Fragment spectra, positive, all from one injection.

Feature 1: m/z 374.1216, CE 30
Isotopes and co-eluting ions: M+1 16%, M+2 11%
70.065 (70) C4H8N+, 101.060 (123) C5H9O2+, 112.075 (125) C6H10NO+, 127.039 (17), 140.070 (15)
158.081 (22) C7H12NO3+, 168.029 (13), 181.086 (19), 212.068 (520) C8H15KNO3+, 342.263 (16)
356.170 (26), 374.122 (999) precursor
-> Ion C14H25KNO8+, likely [M+K]+ of C14H25NO8; structure open. Class: Carboxylic acids and derivatives. Another ion of the same compound would help confirm this. Estimated probability 0.92. RT = 3.9 min

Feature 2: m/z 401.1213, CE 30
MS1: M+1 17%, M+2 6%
85.121 (7), 114.038 (11), 139.112 (7) C9H15O+, 203.109 (14), 205.107 (9) C9H17O5+
239.069 (122) C10H16KO4+, 269.314 (6), 401.121 (999) precursor
-> Ion C16H26KO9+, likely [M+K]+ of C16H26O9; structure open. Another ion of the same compound would help confirm this. Estimated probability 0.92. RT = 4.2 min

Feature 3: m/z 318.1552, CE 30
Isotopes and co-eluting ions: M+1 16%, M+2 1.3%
60.045 (265), 61.029 (73) C2H5O2+, 69.034 (74) C4H5O+, 85.029 (943) C4H5O2+, 91.039 (97) C3H7O3+
97.029 (178) C5H5O2+, 99.044 (55) C5H7O2+, 109.029 (77) C6H5O2+, 121.065 (999) C8H9O+, 127.039 (330) C6H7O3+
145.050 (555) C6H9O4+, 163.061 (99) C6H11O5+, 180.087 (84) C6H14NO5+, 187.075 (172) C12H11O2+, 205.086 (151) C12H13O3+
229.087 (65) C14H13O3+ loss of H11NO4, 247.098 (63) C14H15O4+ loss of H9NO3, 265.108 (62) C14H17O5+ loss of 2 H2O + NH3
-> Composition C14H24NO7+; not identified further. Class: Organooxygen compounds. Estimated probability 1.00. RT = 4.4 min

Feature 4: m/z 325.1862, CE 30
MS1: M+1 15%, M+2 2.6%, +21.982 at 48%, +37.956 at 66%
55.055 (158) C4H7+, 83.086 (999) C6H11+, 85.029 (57) C4H5O2+, 101.096 (198) C6H13O+, 103.075 (20)
145.050 (24), 145.122 (559) C8H17O2+, 163.133 (187) C8H19O3+, 214.252 (22)
-> Ion C14H29O8+, likely [M+H]+ of C14H28O8; structure open. Estimated probability 0.90. RT = 4.5 min

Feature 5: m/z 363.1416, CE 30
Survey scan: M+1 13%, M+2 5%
85.028 (24), 138.055 (100) C7H8NO2+, 145.050 (16), 166.050 (746) C8H8NO3+, 180.087 (46) C6H14NO5+
184.061 (374) C8H10NO4+, 363.142 (999) precursor
-> Ion C14H23N2O9+, likely [M+NH4]+ of C14H19NO9; structure open. Estimated probability 0.92. RT = 4.5 min

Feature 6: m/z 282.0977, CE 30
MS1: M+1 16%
103.039 (25), 119.049 (74) C8H7O+, 147.044 (105) C9H7O2+, 175.039 (486) C10H7O3+, 207.065 (999) C11H11O4+ loss of C2H5NO2
215.273 (42)
-> Composition C13H16NO6+; not identified further. Estimated probability 1.00. RT = 4.5 min

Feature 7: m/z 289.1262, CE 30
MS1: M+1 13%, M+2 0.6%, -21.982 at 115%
127.039 (16) C6H7O3+, 214.166 (8), 289.126 (999) precursor
-> Ion C11H22NaO7+, likely [M+Na]+ of C11H22O7; structure open. Class: Fatty Acyls. Another ion of the same compound would help confirm this. Estimated probability 0.92. RT = 4.6 min

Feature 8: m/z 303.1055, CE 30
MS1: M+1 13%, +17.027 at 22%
112.076 (21), 122.060 (21), 141.052 (999) C5H10NaO3+, 185.042 (340) C6H10NaO5+, 257.128 (39)
285.124 (27), 303.105 (969) precursor
-> Ion C11H20NaO8+, likely [M+Na]+ of C11H20O8; structure open. Estimated probability 0.99. RT = 4.6 min

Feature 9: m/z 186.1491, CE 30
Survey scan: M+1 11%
83.086 (65) C6H11+, 86.060 (426) C4H8NO+, 87.044 (51) C4H7O2+ loss of C6H13N, 100.112 (555) C6H14N+ loss of C4H6O2, 104.071 (20)
123.081 (15), 151.075 (32), 168.138 (509) C10H18NO+ loss of H2O, 186.149 (999) precursor
-> Composition C10H20NO2+; not identified further. Estimated probability 1.00. RT = 4.7 min

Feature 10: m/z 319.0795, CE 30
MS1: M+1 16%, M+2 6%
85.028 (47) C4H5O2+, 93.070 (8) C7H9+, 97.065 (9) C6H9O+, 121.101 (10) C9H13+, 127.039 (9) C6H7O3+
136.077 (10), 139.112 (13) C9H15O+, 145.050 (14) C6H9O4+, 157.026 (26) C5H10KO3+, 157.122 (64) C9H17O2+
177.055 (18) C10H9O3+, 273.122 (9), 301.117 (14), 319.079 (999) precursor
-> Ion C11H20KO8+, likely [M+K]+ of C11H20O8; structure open. Another ion of the same compound would help confirm this. Estimated probability 0.92. RT = 4.7 min

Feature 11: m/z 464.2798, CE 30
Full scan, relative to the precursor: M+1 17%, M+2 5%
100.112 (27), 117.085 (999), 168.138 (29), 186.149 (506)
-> Not annotated. RT = 4.7 min

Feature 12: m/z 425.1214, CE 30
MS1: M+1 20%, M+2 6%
59.894 (5), 100.112 (9), 218.972 (8), 218.992 (5), 263.068 (257) C12H16KO4+
263.100 (6), 425.121 (999) precursor
-> Ion C18H26KO9+, likely [M+K]+ of C18H26O9; structure open. Another ion of the same compound would help confirm this. Estimated probability 0.93. RT = 4.9 min

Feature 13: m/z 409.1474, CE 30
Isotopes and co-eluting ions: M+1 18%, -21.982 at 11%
247.094 (999) C12H16NaO4+, 409.146 (422) precursor
-> Ion C18H26NaO9+, likely [M+Na]+ of C18H26O9; structure open. Estimated probability 0.99. RT = 4.9 min

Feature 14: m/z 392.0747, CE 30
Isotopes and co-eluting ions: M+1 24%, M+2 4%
124.040 (13), 149.023 (26) C8H5O3+, 165.981 (26), 229.087 (23), 230.022 (544) C10H9KNO3+
230.091 (41), 392.075 (999) precursor
-> Ion C16H19KNO8+, likely [M+K]+ of C16H19NO8; structure open. Another ion of the same compound would help confirm this. Estimated probability 0.92. RT = 4.9 min

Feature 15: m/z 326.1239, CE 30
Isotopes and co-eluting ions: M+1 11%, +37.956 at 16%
83.086 (23), 119.049 (63) C8H7O+, 147.044 (84) C9H7O2+, 175.039 (377) C10H7O3+, 207.065 (999) C11H11O4+
210.088 (24)
-> Composition C15H20NO7+; not identified further. Estimated probability 1.00. RT = 4.9 min

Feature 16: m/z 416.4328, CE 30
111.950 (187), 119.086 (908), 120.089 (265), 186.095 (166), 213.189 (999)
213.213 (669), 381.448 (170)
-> No annotation. RT = 5.0 min

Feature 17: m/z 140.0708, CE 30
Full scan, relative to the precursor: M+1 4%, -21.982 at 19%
70.065 (999) C4H8N+ loss of C3H2O2, 112.076 (254) C6H10NO+ loss of CO
-> Composition C7H10NO2+; not identified further. Class: Carboxylic acids and derivatives. May be an in-source fragment. Estimated probability 1.00. RT = 5.1 min

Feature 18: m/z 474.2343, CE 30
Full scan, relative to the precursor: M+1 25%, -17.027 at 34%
97.028 (28), 107.086 (63) C8H11+, 109.065 (27), 121.101 (32), 127.039 (27)
133.101 (999) C10H13+, 135.080 (62) C9H11O+, 137.096 (547) C9H13O+, 145.049 (24), 149.133 (104) C11H17+
154.072 (33), 163.148 (35), 173.133 (84) C13H17+, 191.143 (942) C13H19O+, 209.154 (218) C13H21O2+
213.908 (41)
-> Ion C22H36NO10+, likely [M+NH4]+ of C22H32O10; structure open. Class: Fatty Acyls. Estimated probability 0.99. RT = 5.1 min.
Ranked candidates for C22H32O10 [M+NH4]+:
CC1=CC(=O)CC(C)(C)C1C=CC(C)OC1OC(COC(=O)CC(=O)O)C(O)C(O)C1O (in silico), p=0.18
not listed, p=0.82

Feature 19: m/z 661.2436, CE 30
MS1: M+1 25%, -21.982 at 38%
180.063 (999) C7H11NNaO3+, 342.116 (945) C13H21NNaO8+
-> Ion C26H42N2NaO16+, likely [2M+Na]+ of C13H21NO8; structure open. Class: Carboxylic acids and derivatives. Another ion of the same compound would help confirm this. Estimated probability 0.93. RT = 5.1 min

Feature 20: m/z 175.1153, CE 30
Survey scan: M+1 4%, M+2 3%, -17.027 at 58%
55.055 (121) C4H7+, 69.070 (999) C5H9+, 111.117 (96) C8H15+ loss of CH4OS, 119.086 (31), 133.101 (31)
175.115 (131) precursor
-> Composition C9H19OS+; not identified further. Estimated probability 1.00. RT = 5.1 min

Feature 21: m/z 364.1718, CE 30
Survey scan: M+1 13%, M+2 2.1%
70.065 (83) C4H8N+, 112.076 (338) C6H10NO+, 116.071 (22), 140.071 (97) C7H10NO2+, 158.081 (999) C7H12NO3+
364.171 (49) precursor
-> Formula only (level 4): C14H25N3O8, [M+H]+. RT = 5.1 min

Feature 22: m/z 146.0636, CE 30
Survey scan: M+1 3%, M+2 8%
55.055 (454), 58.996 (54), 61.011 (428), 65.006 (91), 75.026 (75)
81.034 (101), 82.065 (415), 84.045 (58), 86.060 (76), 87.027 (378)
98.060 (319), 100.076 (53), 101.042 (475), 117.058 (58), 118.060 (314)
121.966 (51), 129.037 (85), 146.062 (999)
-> Unknown. RT = 5.1 min

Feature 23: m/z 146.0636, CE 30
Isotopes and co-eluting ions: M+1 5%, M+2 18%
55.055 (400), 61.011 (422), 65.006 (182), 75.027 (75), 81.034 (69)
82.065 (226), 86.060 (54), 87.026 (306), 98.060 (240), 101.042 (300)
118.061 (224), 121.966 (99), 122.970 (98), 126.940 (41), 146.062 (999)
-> Not annotated. RT = 5.2 min

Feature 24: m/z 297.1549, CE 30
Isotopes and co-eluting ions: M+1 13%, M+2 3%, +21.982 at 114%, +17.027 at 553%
59.049 (999) C3H7O+, 85.029 (20), 117.091 (210) C6H13O2+, 135.102 (202) C6H15O3+
-> Ion C12H25O8+, likely [M+H]+ of C12H24O8; structure open. Class: Organooxygen compounds. Estimated probability 0.98. RT = 5.3 min

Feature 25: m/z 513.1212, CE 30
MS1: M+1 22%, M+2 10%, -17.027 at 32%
104.107 (130) C5H14NO+, 105.034 (42) C7H5O+, 105.110 (46), 132.048 (999) C5H10NOS+, 184.074 (108) C9H12O4+•
185.077 (54), 186.077 (73), 254.085 (531) C12H16NO3S+
-> Ion C18H29N2O11S2+, likely [M+NH4]+ of C18H25NO11S2; structure open. Estimated probability 0.94. RT = 5.3 min.
Ranked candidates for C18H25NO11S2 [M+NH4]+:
O=C(OCCCCC(=NOS(=O)(=O)O)SC1OC(CO)C(O)C(O)C1O)c1ccccc1, p=0.09
2-Benzoyloxy-1-ethylethyl glucosinolate, CCC(COC(=O)c1ccccc1)C(=NOS(=O)(=O)O)SC1OC(CO)C(O)C(O)C1O, p=0.04
not listed, p=0.87

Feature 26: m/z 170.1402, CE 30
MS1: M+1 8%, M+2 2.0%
55.055 (50) C4H7+, 70.065 (272) C4H8N+, 79.054 (42), 83.086 (87), 84.081 (476) C5H10N+ loss of C2H6N4
97.101 (138), 107.086 (126), 111.092 (33), 112.087 (104) C5H10N3+ loss of C2H6N2, 114.103 (34)
124.112 (63), 125.096 (132), 126.103 (44) C6H12N3+ loss of CH4N2, 135.080 (55), 142.123 (58)
143.129 (999) C6H15N4+ loss of HCN, 153.091 (36), 170.140 (140) precursor
-> Ion C7H16N5+, likely [M+H]+ of C7H15N5; structure open. Estimated probability 0.95. RT = 5.3 min

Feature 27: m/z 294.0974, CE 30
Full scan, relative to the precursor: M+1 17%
86.060 (28), 104.071 (24), 173.024 (50), 191.034 (999) C10H7O4+
-> Composition C14H16NO6+; not identified further. Estimated probability 0.99. RT = 5.3 min

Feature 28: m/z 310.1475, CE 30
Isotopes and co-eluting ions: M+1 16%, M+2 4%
100.022 (50) C4H6NS+, 105.001 (20) C3H5O2S+, 146.027 (394) C5H8NO2S+, 189.095 (9), 264.141 (14)
310.147 (999) precursor
-> Ion C16H24NO3S+, likely [M+H]+ of C16H23NO3S; structure open. Class: Carboxylic acids and derivatives. Estimated probability 0.98. RT = 5.4 min.
Ranked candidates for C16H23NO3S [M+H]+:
CCC(C)(C)c1ccc(OCC2NC(C(=O)O)CS2)cc1, p=0.16
Cc1ccc(C(C)(C)C)c(OCC2NC(C(=O)O)CS2)c1, p=0.04
not listed, p=0.80

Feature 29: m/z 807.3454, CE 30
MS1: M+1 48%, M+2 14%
166.086 (318) C9H12NO2+, 204.066 (249) C11H10NO3+, 285.124 (148) C16H17N2O3+, 297.124 (136) C17H17N2O3+, 325.119 (256) C18H17N2O4+
337.119 (641) C19H17N2O4+, 448.187 (230) C25H26N3O5+, 449.194 (199) C25H27N3O5+•, 450.202 (177) C25H28N3O5+, 460.187 (234) C26H26N3O5+
490.197 (428) C27H28N3O6+, 492.213 (140) C27H30N3O6+, 522.223 (133) C28H32N3O7+, 613.266 (999), 645.292 (200) C35H41N4O8+
652.251 (237) C33H38N3O11+, 684.276 (126) C34H42N3O12+, 775.318 (475) C40H47N4O12+ loss of CH4O
-> Ion C41H51N4O13+, likely [M+H]+ of C41H50N4O13; structure open. Class: Tetrapyrroles and derivatives. Estimated probability 0.99. RT = 5.4 min.
Ranked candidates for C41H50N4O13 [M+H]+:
C=CC1=C(C)C(Cc2[nH]c(C3c4[nH]c(Cc5[nH]c(C=O)c(C)c5CCOC5OC(CO)C(O)C(O)C5O)c(C)c4C(=O)C3C(=O)OC)c(CCC(=O)O)c2C)NC1=O, p=0.48
not listed, p=0.52

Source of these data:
Source: Arabidopsis thaliana
Mass spectrometer: Thermo Q Exactive HF hybrid Orbitrap
Material: plant tissue
Method: HILIC amide, positive mode
Data set: Arabidopsis Nit1 knockout metabolomics
Accession: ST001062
